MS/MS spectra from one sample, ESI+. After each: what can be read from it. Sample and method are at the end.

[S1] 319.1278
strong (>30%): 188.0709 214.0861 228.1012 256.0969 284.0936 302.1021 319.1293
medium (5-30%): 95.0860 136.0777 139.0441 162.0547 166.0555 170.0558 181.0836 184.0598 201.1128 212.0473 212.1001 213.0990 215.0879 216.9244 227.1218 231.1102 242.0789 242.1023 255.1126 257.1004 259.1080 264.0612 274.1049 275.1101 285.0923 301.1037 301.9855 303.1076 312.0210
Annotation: Ion formula C16H19N2O5+; adduct and structure open. Estimated probability 0.98. Retention 197 s.

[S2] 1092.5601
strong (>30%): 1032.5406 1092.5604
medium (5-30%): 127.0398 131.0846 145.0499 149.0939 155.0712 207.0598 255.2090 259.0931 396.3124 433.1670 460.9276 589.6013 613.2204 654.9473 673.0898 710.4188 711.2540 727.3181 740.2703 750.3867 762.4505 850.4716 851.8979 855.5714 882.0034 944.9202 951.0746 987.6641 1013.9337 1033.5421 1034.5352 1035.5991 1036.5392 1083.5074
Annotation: Assigned ions: 1032.5406 C50H82NO21+, 145.0499 C6H9O4+, 127.0398 C6H7O3+. Ion formula C52H86NO23+; adduct and structure open. Estimated probability 0.96. Retention 207 s.

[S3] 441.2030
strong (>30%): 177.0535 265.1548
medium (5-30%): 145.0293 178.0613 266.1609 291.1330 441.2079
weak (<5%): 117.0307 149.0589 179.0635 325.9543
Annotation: Neutral losses: C10H8O3 (a feruloyl unit) to 265.1548. Marker ions: 177.0535 feruloyl acylium. Tentative: Diferuloyl putrescine (C24H28N2O6, [M+H]+), COc1cc(C=CC(=O)NCCCCNC(=O)C=Cc2ccc(O)c(OC)c2)ccc1O, or a close isomer. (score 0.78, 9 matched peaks). Retention 208 s.

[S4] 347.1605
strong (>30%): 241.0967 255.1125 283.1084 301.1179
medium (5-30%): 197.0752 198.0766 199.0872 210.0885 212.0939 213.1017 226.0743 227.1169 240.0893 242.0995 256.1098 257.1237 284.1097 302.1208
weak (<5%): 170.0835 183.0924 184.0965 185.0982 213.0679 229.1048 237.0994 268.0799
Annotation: Main product ions: 301.1179 C16H17N2O4+, 283.1084 C16H15N2O3+, 255.1125 C15H15N2O2+. Likely formula C18H22N2O5 ([M+H]+, ion C18H23N2O5+). Estimated probability 0.94. Retention 213 s.

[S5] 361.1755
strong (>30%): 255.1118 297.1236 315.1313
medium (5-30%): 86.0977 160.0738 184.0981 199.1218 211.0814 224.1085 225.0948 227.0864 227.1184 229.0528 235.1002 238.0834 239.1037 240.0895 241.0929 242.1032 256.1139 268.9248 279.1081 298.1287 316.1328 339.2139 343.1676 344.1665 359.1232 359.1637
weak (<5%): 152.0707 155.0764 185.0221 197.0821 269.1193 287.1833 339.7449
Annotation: Likely formula C19H24N2O5 ([M+H]+, ion C19H25N2O5+). Estimated probability 0.91. Retention 220 s.

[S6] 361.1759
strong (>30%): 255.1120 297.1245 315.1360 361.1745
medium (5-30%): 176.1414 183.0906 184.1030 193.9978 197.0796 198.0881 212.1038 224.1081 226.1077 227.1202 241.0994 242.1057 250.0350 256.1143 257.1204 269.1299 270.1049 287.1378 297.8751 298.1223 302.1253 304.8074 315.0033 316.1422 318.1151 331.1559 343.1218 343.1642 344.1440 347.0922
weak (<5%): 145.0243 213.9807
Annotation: Fragment formulas: 343.1642 C19H23N2O4+, 315.1360 C17H19N2O4+, 297.1245 C17H17N2O3+, 255.1120 C15H15N2O2+, 241.0994 C14H13N2O2+, 183.0906 C12H11N2+. Likely formula C19H24N2O5 ([M+H]+, ion C19H25N2O5+). Estimated probability 0.91. Retention 226 s.

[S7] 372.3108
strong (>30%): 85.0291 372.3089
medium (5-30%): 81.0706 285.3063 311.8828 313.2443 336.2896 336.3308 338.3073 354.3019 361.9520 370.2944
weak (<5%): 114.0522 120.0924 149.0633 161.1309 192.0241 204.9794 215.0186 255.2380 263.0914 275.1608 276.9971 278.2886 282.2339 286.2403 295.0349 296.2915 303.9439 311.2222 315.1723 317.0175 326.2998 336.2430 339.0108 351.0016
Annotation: Assigned ions: 354.3019 C21H40NO3+, 336.2896 C21H38NO2+, 85.0291 C4H5O2+, 81.0706 C6H9+. Ion formula C21H42NO4+; adduct and structure open. Estimated probability 0.98. Retention 335 s.

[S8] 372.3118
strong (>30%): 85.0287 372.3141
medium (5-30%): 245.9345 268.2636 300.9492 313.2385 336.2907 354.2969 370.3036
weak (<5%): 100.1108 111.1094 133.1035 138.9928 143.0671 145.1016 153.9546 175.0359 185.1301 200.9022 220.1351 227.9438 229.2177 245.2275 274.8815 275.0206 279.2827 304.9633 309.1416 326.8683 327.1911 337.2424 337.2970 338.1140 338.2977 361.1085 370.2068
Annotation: Main product ions: 313.2385 C18H33O4+, 85.0287 C4H5O2+. Ion formula C21H42NO4+; adduct and structure open. Class: Fatty Acyls. Estimated probability 0.91. Retention 337 s.

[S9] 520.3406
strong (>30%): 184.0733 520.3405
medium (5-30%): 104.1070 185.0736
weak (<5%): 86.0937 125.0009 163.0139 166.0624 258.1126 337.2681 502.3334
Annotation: Fragments: 184.0733 C5H15NO4P+, 125.0009 C2H6O4P+, 104.1070 C5H14NO+. [M+H]+ of LPC 18:2, C26H50NO7P (rule-based lipid annotation). Retention 350 s.

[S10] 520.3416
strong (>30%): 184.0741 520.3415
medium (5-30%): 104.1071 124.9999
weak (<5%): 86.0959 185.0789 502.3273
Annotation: Peaks explained: 502.3273 C26H49NO6P+, 184.0741 C5H15NO4P+, 124.9999 C2H6O4P+, 104.1071 C5H14NO+, 86.0959 C5H12N+. Lipid: LPC 18:2 (C26H50NO7P, [M+H]+). Retention 351 s.

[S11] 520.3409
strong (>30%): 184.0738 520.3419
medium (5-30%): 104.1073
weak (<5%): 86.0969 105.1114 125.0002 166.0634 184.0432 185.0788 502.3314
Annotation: Peaks explained: 502.3314 C26H49NO6P+, 184.0738 C5H15NO4P+, 125.0002 C2H6O4P+, 104.1073 C5H14NO+, 86.0969 C5H12N+. Lipid: LPC 18:2 (C26H50NO7P, [M+H]+). The chain is known only by its carbons and double bonds. Retention 352 s.

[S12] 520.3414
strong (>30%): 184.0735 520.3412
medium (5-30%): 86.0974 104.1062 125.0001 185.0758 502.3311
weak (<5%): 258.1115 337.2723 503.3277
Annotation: Main product ions: 184.0735 C5H15NO4P+, 104.1062 C5H14NO+. LPC 18:2, C26H50NO7P, [M+H]+; lysophosphatidylcholine by its class-specific fragments. Retention 353 s.

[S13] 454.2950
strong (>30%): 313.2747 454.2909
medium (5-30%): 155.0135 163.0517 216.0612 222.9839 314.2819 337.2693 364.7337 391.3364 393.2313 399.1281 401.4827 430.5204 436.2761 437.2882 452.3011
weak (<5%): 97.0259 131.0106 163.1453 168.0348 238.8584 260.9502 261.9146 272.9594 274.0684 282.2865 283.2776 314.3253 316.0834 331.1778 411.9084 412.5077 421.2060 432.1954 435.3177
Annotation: Main product ions: 313.2747 C19H37O3+, 163.0517 C6H12O3P+, 131.0106 CH8O5P+. Level 3: LPE 16:0 | C21H44NO7P | [M+H]+. Branching and the place of the chain on the backbone are not determined. Retention 355 s.

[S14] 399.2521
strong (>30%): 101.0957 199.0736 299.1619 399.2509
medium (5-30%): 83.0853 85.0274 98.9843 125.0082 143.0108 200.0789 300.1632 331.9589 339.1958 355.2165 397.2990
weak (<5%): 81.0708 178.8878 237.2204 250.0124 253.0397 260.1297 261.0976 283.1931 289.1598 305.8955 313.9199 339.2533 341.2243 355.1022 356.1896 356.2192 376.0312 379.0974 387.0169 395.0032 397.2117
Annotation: [M+H]+ of C18H39O7P. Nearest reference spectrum Tri(butoxyethyl)phosphate, CCCCOCCOP(=O)(OCCOCCCC)OCCOCCCC; the fit is partial, so an isomer is as likely. Class: Organic acids and derivatives / Organic phosphoric acids and derivatives. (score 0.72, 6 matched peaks). Retention 357 s.

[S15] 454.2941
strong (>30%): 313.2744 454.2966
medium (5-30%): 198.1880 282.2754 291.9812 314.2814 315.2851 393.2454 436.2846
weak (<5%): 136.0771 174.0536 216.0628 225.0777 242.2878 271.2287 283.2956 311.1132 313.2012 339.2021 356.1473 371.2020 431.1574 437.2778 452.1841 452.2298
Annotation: Main product ions: 436.2846 C21H43NO6P+, 313.2744 C19H37O3+, 271.2287 C16H31O3+, 216.0628 C5H15NO6P+, 136.0771 C8H10NO+. [M+H]+ of LPE 16:0, C21H44NO7P (rule-based lipid annotation). Branching and the place of the chain on the backbone are not determined. Retention 357 s.

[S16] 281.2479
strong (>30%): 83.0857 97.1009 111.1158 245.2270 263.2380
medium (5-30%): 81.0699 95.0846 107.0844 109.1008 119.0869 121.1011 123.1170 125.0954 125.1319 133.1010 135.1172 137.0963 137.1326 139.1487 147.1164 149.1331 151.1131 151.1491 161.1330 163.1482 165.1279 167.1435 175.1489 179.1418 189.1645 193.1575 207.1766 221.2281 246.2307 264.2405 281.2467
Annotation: Assigned ions: 263.2380 C18H31O+, 245.2270 C18H29+, 111.1158 C8H15+, 97.1009 C7H13+, 95.0846 C7H11+, 83.0857 C6H11+. Likely formula C18H32O2 ([M+H]+, ion C18H33O2+). Class: Fatty Acyls. Estimated probability 0.84. Retention 358 s.

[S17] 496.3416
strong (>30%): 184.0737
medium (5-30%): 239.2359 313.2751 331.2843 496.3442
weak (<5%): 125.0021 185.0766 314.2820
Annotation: Main product ions: 313.2751 C19H37O3+, 239.2359 C16H31O+, 184.0737 C5H15NO4P+. Ion formula C24H51NO7P+; adduct and structure open. Class: Glycerophospholipids. Estimated probability 1.00. Retention 360 s.

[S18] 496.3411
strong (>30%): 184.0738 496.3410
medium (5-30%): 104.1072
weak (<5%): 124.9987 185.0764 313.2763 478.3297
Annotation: Fragments: 478.3297 C24H49NO6P+, 184.0738 C5H15NO4P+, 104.1072 C5H14NO+. [M+H]+ of LPC 16:0, C24H50NO7P (rule-based lipid annotation). The spectrum gives chain length, not branching or attachment site. Retention 366 s.

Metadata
Sample origin: Homo sapiens
Mass spectrometer: impact
Extract: ethanol-water (9:1)
Time: day 18
Method: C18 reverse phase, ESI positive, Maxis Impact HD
Clinical group: healthy
Material: feces
Data set: Malawi Legume Study
Repository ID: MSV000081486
